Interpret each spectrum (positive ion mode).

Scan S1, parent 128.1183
1) 55.968   3
2) 68.912   3
3) 71.060   8 "C3H7N2+ (C3H7N lost)"
4) 82.065   95 "C5H8N+ (CH6N2 lost)"
5) 83.060   100 "C4H7N2+ (C2H7N lost)"
6) 85.076   16 "C4H9N2+ (C2H5N lost)"
7) 99.092   20 "C5H11N2+ (CH3N lost)"
8) 100.075   4
9) 110.881   4
10) 111.091   95 "C6H11N2+ (NH3 lost)"
11) 128.118   6 "C6H14N3+ (precursor)"
What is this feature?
Likely formula C6H13N3 ([M+H]+, ion C6H14N3+). Retention time: 7.0 min.

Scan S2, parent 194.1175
1) 83.009   4
2) 107.049   46 "C7H7O+ (C4H9NO lost)"
3) 107.974   4
4) 135.044   100 "C8H7O2+ (C3H9N lost)"
5) 194.117   60 "C11H16NO2+ (precursor)"
What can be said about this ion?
Composition C11H16NO2+; not identified further. Retention time: 6.7 min.

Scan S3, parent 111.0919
1) 59.909   4
2) 59.918   5
3) 70.065   25 "C4H8N+ (C2H3N lost)"
4) 74.076   5
5) 83.060   25 "C4H7N2+ (C2H4 lost)"
6) 111.092   100 "C6H11N2+ (precursor)"
What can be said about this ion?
Composition C6H11N2+; not identified further. Retention time: 6.3 min.

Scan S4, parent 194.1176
1) 70.888   4
2) 87.968   4
3) 91.953   3
4) 107.049   62 "C7H7O+ (C4H9NO lost)"
5) 127.079   3
6) 135.044   100 "C8H7O2+ (C3H9N lost)"
7) 163.942   3
8) 194.117   73 "C11H16NO2+ (precursor)"
What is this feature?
Composition C11H16NO2+; not identified further. Retention time: 6.4 min.

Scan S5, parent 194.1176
1) 107.049   46 "C7H7O+ (C4H9NO lost)"
2) 135.044   100 "C8H7O2+ (C3H9N lost)"
3) 167.815   4
4) 194.117   68 "C11H16NO2+ (precursor)"
What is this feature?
Composition C11H16NO2+; not identified further. Retention time: 6.6 min.

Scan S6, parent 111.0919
1) 57.937   4
2) 61.983   4
3) 70.065   15 "C4H8N+ (C2H3N lost)"
4) 83.060   28 "C4H7N2+ (C2H4 lost)"
5) 104.919   4
6) 108.041   4
7) 111.092   100 "C6H11N2+ (precursor)"
Best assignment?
Composition C6H11N2+; not identified further. Retention time: 6.5 min.

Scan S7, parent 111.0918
1) 65.084   5
2) 70.065   24 "C4H8N+ (C2H3N lost)"
3) 72.986   4
4) 83.060   28 "C4H7N2+ (C2H4 lost)"
5) 100.878   5
6) 111.092   100 "C6H11N2+ (precursor)"
What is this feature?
Composition C6H11N2+; not identified further. Retention time: 6.8 min.

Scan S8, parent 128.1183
1) 56.080   2
2) 64.991   2
3) 71.060   3
4) 82.065   100 "C5H8N+ (CH6N2 lost)"
5) 83.060   73 "C4H7N2+ (C2H7N lost)"
6) 85.076   8 "C4H9N2+ (C2H5N lost)"
7) 99.092   13 "C5H11N2+ (CH3N lost)"
8) 111.092   68 "C6H11N2+ (NH3 lost)"
9) 118.987   3
10) 128.118   3 "C6H14N3+ (precursor)"
Which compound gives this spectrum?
Likely formula C6H13N3 ([M+H]+, ion C6H14N3+). Retention time: 6.8 min.

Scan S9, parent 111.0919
1) 51.990   4
2) 70.065   23 "C4H8N+ (C2H3N lost)"
3) 83.060   30 "C4H7N2+ (C2H4 lost)"
4) 111.092   100 "C6H11N2+ (precursor)"
Identity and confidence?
Composition C6H11N2+; not identified further. Retention time: 6.6 min.

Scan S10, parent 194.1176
1) 91.068   3
2) 107.049   47 "C7H7O+ (C4H9NO lost)"
3) 135.044   100 "C8H7O2+ (C3H9N lost)"
4) 135.181   3
5) 159.090   4
6) 194.117   71 "C11H16NO2+ (precursor)"
Annotation?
Composition C11H16NO2+; not identified further. Retention time: 6.6 min.

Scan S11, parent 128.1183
1) 71.060   3
2) 82.065   66 "C5H8N+ (CH6N2 lost)"
3) 83.060   100 "C4H7N2+ (C2H7N lost)"
4) 85.076   11 "C4H9N2+ (C2H5N lost)"
5) 99.092   18 "C5H11N2+ (CH3N lost)"
6) 100.075   3
7) 111.092   92 "C6H11N2+ (NH3 lost)"
What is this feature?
Likely formula C6H13N3 ([M+H]+, ion C6H14N3+). Retention time: 7.1 min.

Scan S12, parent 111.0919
1) 52.984   3
2) 70.065   20 "C4H8N+ (C2H3N lost)"
3) 74.069   4
4) 83.060   28 "C4H7N2+ (C2H4 lost)"
5) 111.092   100 "C6H11N2+ (precursor)"
Which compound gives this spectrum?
Composition C6H11N2+; not identified further. Retention time: 7.0 min.

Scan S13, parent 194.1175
1) 107.049   53 "C7H7O+ (C4H9NO lost)"
2) 135.044   100 "C8H7O2+ (C3H9N lost)"
3) 158.911   6
4) 194.117   72 "C11H16NO2+ (precursor)"
What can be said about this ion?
Composition C11H16NO2+; not identified further. Retention time: 7.0 min.

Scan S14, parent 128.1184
1) 59.906   4
2) 82.065   33 "C5H8N+ (CH6N2 lost)"
3) 83.060   100 "C4H7N2+ (C2H7N lost)"
4) 99.091   11 "C5H11N2+ (CH3N lost)"
5) 111.092   85 "C6H11N2+ (NH3 lost)"
What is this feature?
Likely formula C6H13N3 ([M+H]+, ion C6H14N3+). Retention time: 6.3 min.

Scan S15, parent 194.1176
1) 103.050   4
2) 107.049   59 "C7H7O+ (C4H9NO lost)"
3) 135.044   100 "C8H7O2+ (C3H9N lost)"
4) 194.117   79 "C11H16NO2+ (precursor)"
What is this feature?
Composition C11H16NO2+; not identified further. Retention time: 6.3 min.

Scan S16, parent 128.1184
1) 56.044   3
2) 71.060   5 "C3H7N2+ (C3H7N lost)"
3) 75.011   3
4) 82.065   91 "C5H8N+ (CH6N2 lost)"
5) 83.060   100 "C4H7N2+ (C2H7N lost)"
6) 85.076   14 "C4H9N2+ (C2H5N lost)"
7) 99.092   20 "C5H11N2+ (CH3N lost)"
8) 99.095   5
9) 100.076   4
10) 111.092   94 "C6H11N2+ (NH3 lost)"
11) 128.118   5 "C6H14N3+ (precursor)"
Best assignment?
Likely formula C6H13N3 ([M+H]+, ion C6H14N3+). Retention time: 7.0 min.

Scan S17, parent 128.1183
1) 70.065   3
2) 71.060   4 "C3H7N2+ (C3H7N lost)"
3) 82.065   100 "C5H8N+ (CH6N2 lost)"
4) 83.060   71 "C4H7N2+ (C2H7N lost)"
5) 85.076   4 "C4H9N2+ (C2H5N lost)"
6) 99.091   8 "C5H11N2+ (CH3N lost)"
7) 100.075   4
8) 111.091   59 "C6H11N2+ (NH3 lost)"
9) 128.118   3 "C6H14N3+ (precursor)"
Identity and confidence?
Likely formula C6H13N3 ([M+H]+, ion C6H14N3+). Retention time: 6.6 min.

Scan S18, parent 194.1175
1) 62.956   5
2) 107.049   48 "C7H7O+ (C4H9NO lost)"
3) 135.044   100 "C8H7O2+ (C3H9N lost)"
4) 164.972   6
5) 194.117   79 "C11H16NO2+ (precursor)"
Best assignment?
Composition C11H16NO2+; not identified further. Retention time: 7.1 min.

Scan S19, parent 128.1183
1) 71.060   3
2) 82.065   100 "C5H8N+ (CH6N2 lost)"
3) 83.060   75 "C4H7N2+ (C2H7N lost)"
4) 85.076   6 "C4H9N2+ (C2H5N lost)"
5) 92.978   3
6) 99.091   10 "C5H11N2+ (CH3N lost)"
7) 111.092   74 "C6H11N2+ (NH3 lost)"
What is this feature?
Likely formula C6H13N3 ([M+H]+, ion C6H14N3+). Retention time: 6.5 min.

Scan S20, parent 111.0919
1) 70.065   11 "C4H8N+ (C2H3N lost)"
2) 74.997   5
3) 82.975   5
4) 83.060   21 "C4H7N2+ (C2H4 lost)"
5) 111.092   100 "C6H11N2+ (precursor)"
What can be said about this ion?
Composition C6H11N2+; not identified further. Retention time: 6.2 min.

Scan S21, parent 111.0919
1) 60.963   5
2) 70.065   23 "C4H8N+ (C2H3N lost)"
3) 83.060   27 "C4H7N2+ (C2H4 lost)"
4) 111.091   100 "C6H11N2+ (precursor)"
Identity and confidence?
Composition C6H11N2+; not identified further. Retention time: 6.3 min.

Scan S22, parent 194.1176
1) 107.049   35 "C7H7O+ (C4H9NO lost)"
2) 135.044   100 "C8H7O2+ (C3H9N lost)"
3) 173.895   5
4) 176.970   4
5) 194.117   50 "C11H16NO2+ (precursor)"
Best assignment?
Composition C11H16NO2+; not identified further. Retention time: 6.9 min.

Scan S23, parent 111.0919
1) 52.053   5
2) 70.065   19 "C4H8N+ (C2H3N lost)"
3) 74.016   5
4) 83.060   32 "C4H7N2+ (C2H4 lost)"
5) 105.106   5
6) 107.970   5
7) 111.092   100 "C6H11N2+ (precursor)"
Annotation?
Composition C6H11N2+; not identified further. Retention time: 6.4 min.

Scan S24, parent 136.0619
1) 59.890   5
2) 83.896   6
3) 94.040   7 "C4H4N3+ (CH2N2 lost)"
4) 119.035   25 "C5H3N4+ (NH3 lost)"
5) 136.061   100 "C5H6N5+ (precursor)"
Which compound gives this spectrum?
Composition C5H6N5+; not identified further. Likely class: Imidazopyrimidines. Retention time: 6.3 min.

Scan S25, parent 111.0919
1) 70.065   17 "C4H8N+ (C2H3N lost)"
2) 83.060   27 "C4H7N2+ (C2H4 lost)"
3) 111.092   100 "C6H11N2+ (precursor)"
Best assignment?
Composition C6H11N2+; not identified further. Retention time: 7.1 min.

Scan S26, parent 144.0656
1) 70.065   11 "C4H8N+ (C2H2O3 lost)"
2) 71.023   6
3) 83.986   6
4) 85.894   6
5) 98.060   100 "C5H8NO+ (CH2O2 lost)"
6) 110.119   8
7) 144.065   24 "C6H10NO3+ (precursor)"
Identity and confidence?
Composition C6H10NO3+; not identified further. Likely class: Carboxylic acids and derivatives. Retention time: 7.0 min.
Chance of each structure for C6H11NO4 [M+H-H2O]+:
29% Aminoadipate, NC(CCCC(=O)O)C(=O)O
4% hydroxyallysine, NC(CCC(O)C=O)C(=O)O
67% other

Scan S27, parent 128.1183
1) 71.060   3
2) 82.065   100 "C5H8N+ (CH6N2 lost)"
3) 83.060   73 "C4H7N2+ (C2H7N lost)"
4) 85.076   6 "C4H9N2+ (C2H5N lost)"
5) 99.091   10 "C5H11N2+ (CH3N lost)"
6) 100.075   4
7) 100.098   3
8) 111.092   75 "C6H11N2+ (NH3 lost)"
9) 128.118   4 "C6H14N3+ (precursor)"
Which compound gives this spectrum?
Likely formula C6H13N3 ([M+H]+, ion C6H14N3+). Retention time: 6.7 min.

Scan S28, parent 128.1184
1) 71.060   5 "C3H7N2+ (C3H7N lost)"
2) 74.963   3
3) 82.065   100 "C5H8N+ (CH6N2 lost)"
4) 83.060   85 "C4H7N2+ (C2H7N lost)"
5) 85.076   9 "C4H9N2+ (C2H5N lost)"
6) 99.092   16 "C5H11N2+ (CH3N lost)"
7) 99.095   4
8) 111.092   73 "C6H11N2+ (NH3 lost)"
Which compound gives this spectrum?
Likely formula C6H13N3 ([M+H]+, ion C6H14N3+). Retention time: 6.9 min.

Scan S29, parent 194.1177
1) 84.115   5
2) 85.953   4
3) 107.049   37 "C7H7O+ (C4H9NO lost)"
4) 135.044   100 "C8H7O2+ (C3H9N lost)"
5) 194.117   76 "C11H16NO2+ (precursor)"
Identity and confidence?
Composition C11H16NO2+; not identified further. Retention time: 6.2 min.

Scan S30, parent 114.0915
1) 69.070   7 "C5H9+ (CH3NO lost)"
2) 72.081   2 "C4H10N+ (C2H2O lost)"
3) 79.054   14 "C6H7+ (H2O + NH3 lost)"
4) 91.057   4
5) 96.081   10 "C6H10N+ (H2O lost)"
6) 97.065   4 "C6H9O+ (NH3 lost)"
7) 114.091   100 "C6H12NO+ (precursor)"
Which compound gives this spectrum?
Composition C6H12NO+; not identified further. Retention time: 6.8 min.

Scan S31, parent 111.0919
1) 64.055   5
2) 70.065   19 "C4H8N+ (C2H3N lost)"
3) 83.060   31 "C4H7N2+ (C2H4 lost)"
4) 111.092   100 "C6H11N2+ (precursor)"
Best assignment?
Composition C6H11N2+; not identified further. Retention time: 6.9 min.

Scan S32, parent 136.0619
1) 57.966   6
2) 66.082   5
3) 96.941   5
4) 119.035   24 "C5H3N4+ (NH3 lost)"
5) 136.062   100 "C5H6N5+ (precursor)"
Annotation?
Composition C5H6N5+; not identified further. Retention time: 7.1 min.

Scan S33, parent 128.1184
1) 82.065   96 "C5H8N+ (CH6N2 lost)"
2) 83.060   100 "C4H7N2+ (C2H7N lost)"
3) 88.930   4
4) 96.942   4
5) 99.091   9 "C5H11N2+ (CH3N lost)"
6) 111.092   93 "C6H11N2+ (NH3 lost)"
Which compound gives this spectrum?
Likely formula C6H13N3 ([M+H]+, ion C6H14N3+). Retention time: 6.4 min.

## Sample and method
Acquired on: Thermo Fusion
Method: positive ion mode
Material: metabolite standards
Run type: standard
Title: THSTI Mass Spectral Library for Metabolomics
